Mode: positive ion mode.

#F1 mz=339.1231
[149.0226, 2], [165.0171, 3], [176.0480, 2], [177.0183, 11] C9H5O4+
[177.0558, 5], [191.0704, 2], [201.0543, 4] C12H9O3+, [219.0659, 88] C12H11O4+
[220.0703, 11], [339.1242, 100] precursor
Annotation: Ion C20H19O5+, likely [M+H]+ of C20H18O5; structure open. Retention time: 399 s.
Candidates for C20H18O5 [M+H]+, with the chance of each: CC1(C)C=Cc2c(cc(O)c(C(=O)C=Cc3ccc(O)cc3)c2O)O1 0.09 | CC1(C)C=Cc2c(cc(O)c3c2OC(c2ccc(O)cc2)CC3=O)O1 0.04 | something else 0.87

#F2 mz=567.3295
[213.0576, 3], [219.0690, 3], [229.0882, 4], [271.0959, 3] C16H15O4+
[313.1465, 10], [356.1397, 4], [507.3090, 39] C30H44NaO5+ (loss of C2H4O2), [508.3135, 15]
[565.3149, 4], [567.3311, 100] precursor
Annotation: The ion is C32H48NaO7+. Retention time: 400 s.

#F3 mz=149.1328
[79.0536, 2] C6H7+ (loss of C5H10), [81.0695, 3] C6H9+ (loss of C5H8), [91.0531, 1], [93.0700, 16] C7H9+ (loss of C4H8)
[94.0737, 1], [95.0851, 2] C7H11+ (loss of C4H6), [107.0860, 22] C8H11+ (loss of C3H6), [121.1019, 10] C9H13+ (loss of C2H4)
[122.1001, 1], [149.1331, 100] precursor
Annotation: The ion is C11H17+. Retention time: 411 s.

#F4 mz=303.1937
[125.0575, 6] C5H10NaO2+, [161.1328, 14] C12H17+, [201.1261, 52] C12H18NaO+, [219.1363, 5] C12H20NaO2+ (loss of C5H8O)
[243.1032, 8], [245.1184, 10], [258.0742, 8], [272.0574, 5]
[287.0790, 13], [303.1945, 100] precursor
Annotation: Ion C17H28NaO3+, likely [M+Na]+ of C17H28O3; structure open. Retention time: 411 s.

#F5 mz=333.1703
[131.0491, 17] C9H7O+, [159.0443, 3], [189.0551, 100] C11H9O3+, [190.0586, 10]
[231.1028, 28] C14H15O3+, [232.1058, 4]
Annotation: The ion is C19H25O5+. Retention time: 417 s.

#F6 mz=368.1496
[296.0901, 5] C17H14NO4+ (loss of C4H8O), [297.0622, 8] C16H11NO5+•, [298.0710, 8] C16H12NO5+ (loss of C5H10), [312.0860, 7] C17H14NO5+ (loss of C4H8)
[320.0921, 5] C19H14NO4+ (loss of C2H8O), [322.1067, 9] C19H16NO4+ (loss of C2H6O), [336.1249, 4] C20H18NO4+ (loss of CH4O), [338.1026, 33] C19H16NO5+ (loss of C2H6)
[339.1069, 7], [368.1495, 100] precursor
Annotation: Tentative composition C21H22NO5+. Retention time: 425 s.

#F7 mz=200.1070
[119.0861, 5] C9H11+ (loss of C4H3NO), [130.0645, 9] C9H8N+ (loss of C4H6O), [132.0442, 6] C8H6NO+ (loss of C5H8), [145.1017, 9] C11H13+ (loss of C2HNO)
[158.0594, 29] C10H8NO+ (loss of C3H6), [159.1158, 5], [167.0721, 5] C12H9N+•, [172.1133, 7]
[182.0960, 12] C13H12N+ (loss of H2O), [200.1073, 100] precursor
Annotation: The ion is C13H14NO+. Retention time: 426 s.

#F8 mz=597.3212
[187.0387, 53] C11H7O3+, [188.0419, 11], [243.1017, 30] C15H15O3+, [244.1061, 7]
[299.1646, 100] C19H23O3+, [300.1671, 20], [339.2878, 3], [354.1385, 3]
[370.1653, 6], [595.2014, 3]
Annotation: The ion is C38H45O6+. Retention time: 433 s.

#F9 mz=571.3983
[363.2690, 22] C26H35O+, [381.2773, 30] C26H37O2+, [433.3110, 23], [451.3199, 44] C30H43O3+
[452.3248, 17], [469.3324, 20] C30H45O4+, [483.3483, 26] C31H47O4+ (loss of C4H8O2), [553.3885, 29] C35H53O5+ (loss of H2O)
[554.3915, 15], [571.3976, 100] precursor
Annotation: The ion is C35H55O6+. Retention time: 435 s.

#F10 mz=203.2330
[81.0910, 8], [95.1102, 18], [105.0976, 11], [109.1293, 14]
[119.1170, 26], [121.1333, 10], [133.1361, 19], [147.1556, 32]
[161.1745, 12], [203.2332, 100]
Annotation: Not annotated. Retention time: 440 s.

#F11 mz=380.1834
[176.0689, 2], [209.0822, 3], [224.1063, 10] C15H14NO+, [226.0863, 20] C14H12NO2+
[227.0876, 4], [256.1328, 63] C16H18NO2+, [257.1360, 13], [278.1147, 5] C16H17NNaO2+
[313.1474, 4], [380.1837, 100] precursor
Annotation: Ion C21H27NNaO4+, likely [M+Na]+ of C21H27NO4; structure open. Class: Quinolines and derivatives. Retention time: 446 s.

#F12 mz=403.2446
[119.0854, 2] C9H11+, [125.0576, 2] C5H10NaO2+, [145.1012, 2] C11H13+, [159.1161, 2] C12H15+
[161.1325, 7] C12H17+, [189.0548, 4] C11H9O3+, [201.1639, 2] C15H21+, [343.2251, 15] C20H32NaO3+ (loss of C2H4O2)
[344.2285, 3], [403.2455, 100] precursor
Annotation: Ion C22H36NaO5+, likely [M+Na]+ of C22H36O5; structure open. Class: Prenol lipids. Retention time: 450 s.

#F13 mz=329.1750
[159.0435, 10] C10H7O2+, [161.0593, 12] C10H9O2+, [187.0386, 24] C11H7O3+, [189.0549, 37] C11H9O3+
[217.0499, 100] C12H9O4+, [218.0536, 10], [273.1130, 77] C16H17O4+ (loss of C4H8), [274.1165, 12]
[327.1587, 6], [329.1752, 76] precursor
Annotation: Ion C20H25O4+, likely [M+H]+ of C20H24O4; structure open. Retention time: 451 s.

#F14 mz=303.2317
[85.0647, 12] C5H9O+, [105.0691, 12] C8H9+, [131.0862, 13] C10H11+, [133.1003, 14] C10H13+
[145.1007, 37] C11H13+, [159.1169, 23] C12H15+, [201.1640, 100] C15H21+, [202.1677, 18]
[203.1795, 29] C15H23+, [289.0916, 22]
Annotation: The ion is C20H31O2+. Class: Prenol lipids. Retention time: 468 s.

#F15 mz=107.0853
[77.0397, 1], [79.0537, 38] C6H7+ (loss of C2H4), [80.0580, 1], [91.0540, 18] C7H7+ (loss of CH4)
[105.0697, 8], [107.0855, 100] precursor
Annotation: The ion is C8H11+. Retention time: 470 s.

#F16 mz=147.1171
[91.0534, 2] C7H7+ (loss of C4H8), [105.0702, 20] C8H9+ (loss of C3H6), [107.0864, 2] C8H11+ (loss of C3H4), [117.0697, 2] C9H9+ (loss of C2H6)
[118.0747, 1], [119.0858, 22] C9H11+ (loss of C2H4), [120.0890, 1], [121.1011, 2] C9H13+ (loss of C2H2)
[132.0921, 1], [147.1170, 100] precursor
Annotation: The ion is C11H15+. Retention time: 475 s.

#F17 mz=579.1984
[251.0684, 13] C14H12NaO3+, [267.0646, 17] C16H11O4+, [268.0727, 13] C16H12O4+•, [269.0769, 9]
[334.1200, 10] C21H18O4+•, [335.1252, 75] C19H20NaO4+, [336.1264, 16], [349.1432, 18] C22H21O4+
[353.1382, 20] C21H21O5+, [579.1980, 100] precursor
Annotation: Ion C33H32NaO8+, likely [M+Na]+ of C33H32O8; structure open. Retention time: 480 s.
Candidates for C33H32O8 [M+Na]+, with the chance of each: C=CC(C)(C)c1c2c(c(OC3c4c(ccc5ccc(=O)oc45)OC(C)(C)C3O)c3ccc(=O)oc13)C=CC(C)(C)O2 0.09 | C=CC(C)(C)c1c2c(cc3ccc(=O)oc13)C(OC1c3c(ccc4ccc(=O)oc34)OC(C)(C)C1O)=CC(C)(C)O2 0.03 | something else 0.88

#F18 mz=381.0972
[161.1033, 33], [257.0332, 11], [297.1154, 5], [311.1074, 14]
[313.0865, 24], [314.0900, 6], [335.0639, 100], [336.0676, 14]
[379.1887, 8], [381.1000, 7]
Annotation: Unknown. Retention time: 481 s.

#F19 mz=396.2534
[121.0282, 100] C7H5O2+, [122.0318, 7], [147.1174, 10] C11H15+, [165.1298, 7]
[202.0867, 22] C12H12NO2+, [270.1481, 17] C17H20NO2+, [310.1783, 20], [328.1919, 18] C20H26NO3+ (loss of C5H8)
[378.2422, 15] C25H32NO2+ (loss of H2O), [396.2563, 28] precursor
Annotation: Ion C25H34NO3+, likely [M+H]+ of C25H33NO3; structure open. Retention time: 483 s.

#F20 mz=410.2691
[86.0235, 9] C3H4NO2+, [107.0488, 12] C7H7O+, [121.0287, 16] C7H5O2+, [161.1327, 64] C12H17+
[164.0710, 33] C9H10NO2+, [180.0658, 100] C9H10NO3+, [181.0689, 9], [232.1333, 13] C14H18NO2+
[248.1288, 50] C14H18NO3+, [410.2697, 50] precursor
Annotation: Best formula C26H35NO3 as [M+H]+; not identified further. Retention time: 486 s.

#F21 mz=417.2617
[119.0859, 3] C9H11+, [125.0601, 2] C7H9O2+, [159.1174, 2] C12H15+, [161.1319, 7] C12H17+
[189.0547, 4] C11H9O3+, [201.1662, 3], [343.2252, 17], [344.2302, 3]
[401.2122, 2], [417.2617, 100] precursor
Annotation: Ion C23H38NaO5+, likely [M+Na]+ of C23H38O5; structure open. Class: Prenol lipids. Retention time: 489 s.

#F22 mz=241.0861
[131.0497, 19] C9H7O+, [147.0435, 10] C9H7O2+ (loss of C6H6O), [159.0429, 11], [173.0594, 14] C11H9O2+ (loss of C4H4O)
[175.0389, 57] C10H7O3+ (loss of C5H6), [187.0381, 10] C11H7O3+ (loss of C4H6), [189.0551, 44] C11H9O3+ (loss of C4H4), [201.0556, 14] C12H9O3+ (loss of C3H4)
[213.0536, 8] C13H9O3+ (loss of C2H4), [241.0869, 100] precursor
Annotation: The ion is C15H13O3+. Retention time: 497 s.

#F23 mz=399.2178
[166.0503, 5], [283.0964, 6] C17H15O4+, [313.1429, 24] C19H21O4+ (loss of C5H10O), [325.1436, 7] C20H21O4+ (loss of C4H10O)
[339.1595, 9] C21H23O4+ (loss of C3H8O), [353.2102, 4] C23H29O3+ (loss of CH2O2), [381.2081, 100] C24H29O4+ (loss of H2O), [382.2099, 23]
[383.2158, 5], [399.2179, 20] precursor
Annotation: Ion C24H31O5+, likely [M+H]+ of C24H30O5; structure open. Class: Coumarins and derivatives. Retention time: 504 s.

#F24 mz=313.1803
[161.0591, 14] C10H9O2+, [173.0602, 18] C11H9O2+, [189.0554, 89] C11H9O3+, [190.0590, 12]
[201.0551, 14] C12H9O3+, [215.0711, 43] C13H11O3+ (loss of C7H14), [216.0736, 7], [257.1183, 71] C16H17O3+ (loss of C4H8)
[258.1205, 17], [313.1804, 100] precursor
Annotation: Ion C20H25O3+, likely [M+H]+ of C20H24O3; structure open. Retention time: 509 s.

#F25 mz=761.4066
[135.1165, 13] C10H15+, [203.0350, 11] C11H7O4+, [259.0975, 31] C15H15O4+, [273.1122, 11] C16H17O4+
[339.1577, 20] C21H23O4+, [343.2256, 10] C22H31O3+, [379.2607, 9], [381.2069, 100] C24H29O4+
[382.2104, 23], [445.2917, 8]
Annotation: The ion is C48H57O8+. Retention time: 514 s.

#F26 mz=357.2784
[93.0695, 52] C7H9+, [113.0952, 41] C7H13O+, [119.0853, 35] C9H11+, [133.1011, 71] C10H13+
[147.1171, 97] C11H15+, [151.1115, 100] C10H15O+, [161.1321, 42] C12H17+, [165.1277, 87] C11H17O+
[173.1322, 75] C13H17+, [339.2685, 59] C24H35O+ (loss of H2O)
Annotation: The ion is C24H37O2+. Retention time: 518 s.

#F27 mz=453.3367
[119.0857, 17] C9H11+, [161.1333, 25] C12H17+, [171.1171, 17] C13H15+, [229.0855, 100] C14H13O3+
[313.2536, 29] C22H33O+, [363.2654, 17], [381.2792, 39] C26H37O2+ (loss of C4H8O), [382.2840, 18]
[435.3257, 33] C30H43O2+ (loss of H2O), [453.3355, 54] precursor
Annotation: The ion is C30H45O3+. Retention time: 522 s.

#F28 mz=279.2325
[81.0705, 45] C6H9+, [95.0857, 48] C7H11+, [109.1008, 39] C8H13+, [121.1016, 7] C9H13+
[123.1171, 35] C9H15+, [137.1317, 16] C10H17+, [147.1197, 6], [187.1483, 6]
[209.1541, 6] C13H21O2+ (loss of C5H10), [279.2328, 100] precursor
Annotation: The ion is C18H31O2+. Class: Fatty Acyls. Retention time: 530 s.

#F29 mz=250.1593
[194.0969, 6] C14H12N+ (loss of C4H8), [195.1059, 5], [205.0897, 10], [218.0975, 6]
[219.1034, 7], [220.1123, 35] C16H14N+ (loss of C2H6), [221.1165, 8], [234.1277, 67] C17H16N+ (loss of CH4)
[235.1346, 39] C17H17N+•, [250.1593, 100] precursor
Annotation: Ion C18H20N+, likely [M+H]+ of C18H19N; structure open. Retention time: 539 s.

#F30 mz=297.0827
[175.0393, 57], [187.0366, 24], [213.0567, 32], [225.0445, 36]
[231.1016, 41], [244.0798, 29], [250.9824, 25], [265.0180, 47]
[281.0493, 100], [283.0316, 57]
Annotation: Unknown. Retention time: 541 s.

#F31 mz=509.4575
[95.0863, 13] C7H11+, [219.2113, 35] C16H27+, [237.2222, 100] C16H29O+, [238.2243, 19]
[251.0703, 20], [255.2321, 52] C16H31O2+, [265.0860, 28], [281.0793, 29]
[473.4368, 19] C32H57O2+ (loss of 2 H2O), [507.1791, 43]
Annotation: The ion is C32H61O4+. Retention time: 548 s.

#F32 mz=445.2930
[134.0606, 4], [152.0713, 5], [161.1330, 3] C12H17+, [181.0845, 7] C8H14NaO3+
[335.1256, 3], [343.2257, 20], [344.2285, 4], [403.1880, 8]
[404.1975, 3], [445.2943, 100] precursor
Annotation: Ion C25H42NaO5+, likely [M+Na]+ of C25H42O5; structure open. Retention time: 548 s.

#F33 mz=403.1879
[161.1332, 3], [189.0539, 10] C11H9O3+, [243.1022, 23] C15H15O3+, [244.1060, 4]
[293.1172, 4], [319.0938, 4], [334.1173, 68] C19H19NaO4+•, [335.1247, 100] C19H20NaO4+ (loss of C5H8)
[336.1299, 18], [403.1884, 79] precursor
Annotation: Ion C24H28NaO4+, likely [M+Na]+ of C24H28O4; structure open. Retention time: 559 s.
Candidates for C24H28O4 [M+Na]+, with the chance of each: Ponfolin, C=CC(C)(C)Oc1c2c(c(C(C)(C)C=C)c3oc(=O)ccc13)OC(C)(C)C=C2 0.26 | Clausarin, C=CC(C)(C)c1cc2c(O)c3c(c(C(C)(C)C=C)c2oc1=O)OC(C)(C)C=C3 0.04 | something else 0.70

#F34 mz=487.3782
[161.1320, 33] C12H17+, [189.0533, 47], [229.1958, 43] C17H25+, [259.0965, 81]
[409.3469, 90] C29H45O+ (loss of C2H6O3), [410.3531, 27], [427.3549, 55] C29H47O2+ (loss of C2H4O2), [455.3538, 100] C30H47O3+ (loss of CH4O)
[485.1959, 30], [487.3780, 43] precursor
Annotation: The ion is C31H51O4+. Retention time: 564 s.

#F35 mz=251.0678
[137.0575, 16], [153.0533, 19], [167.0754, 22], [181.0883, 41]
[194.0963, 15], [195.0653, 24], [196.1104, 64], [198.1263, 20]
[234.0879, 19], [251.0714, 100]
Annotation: No annotation. Retention time: 567 s.

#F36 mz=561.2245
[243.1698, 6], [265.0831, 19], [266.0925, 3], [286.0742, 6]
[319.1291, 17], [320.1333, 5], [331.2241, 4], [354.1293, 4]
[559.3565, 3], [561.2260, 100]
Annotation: Unassigned. Retention time: 571 s.

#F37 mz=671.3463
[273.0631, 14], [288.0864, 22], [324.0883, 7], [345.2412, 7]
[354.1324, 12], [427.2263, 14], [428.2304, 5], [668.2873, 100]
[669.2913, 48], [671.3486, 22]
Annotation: Not annotated. Retention time: 574 s.

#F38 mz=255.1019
[131.0486, 15] C9H7O+, [171.0456, 4], [175.0387, 7] C10H7O3+ (loss of C6H8), [189.0551, 36] C11H9O3+ (loss of C5H6)
[197.0605, 6] C13H9O2+ (loss of C3H6O), [199.0393, 23] C12H7O3+ (loss of C4H8), [213.0567, 7], [225.0555, 7] C14H9O3+ (loss of C2H6)
[240.0798, 5], [255.1021, 100] precursor
Annotation: The ion is C16H15O3+. Class: Coumarins and derivatives. Retention time: 591 s.

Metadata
Sample origin: Citrus sinensis
Acquired on: maXis 4G
Preparation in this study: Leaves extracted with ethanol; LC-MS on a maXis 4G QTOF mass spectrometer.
Material: leaf
Method: maXis 4G LC-MS
Extract: ethanol
Dataset: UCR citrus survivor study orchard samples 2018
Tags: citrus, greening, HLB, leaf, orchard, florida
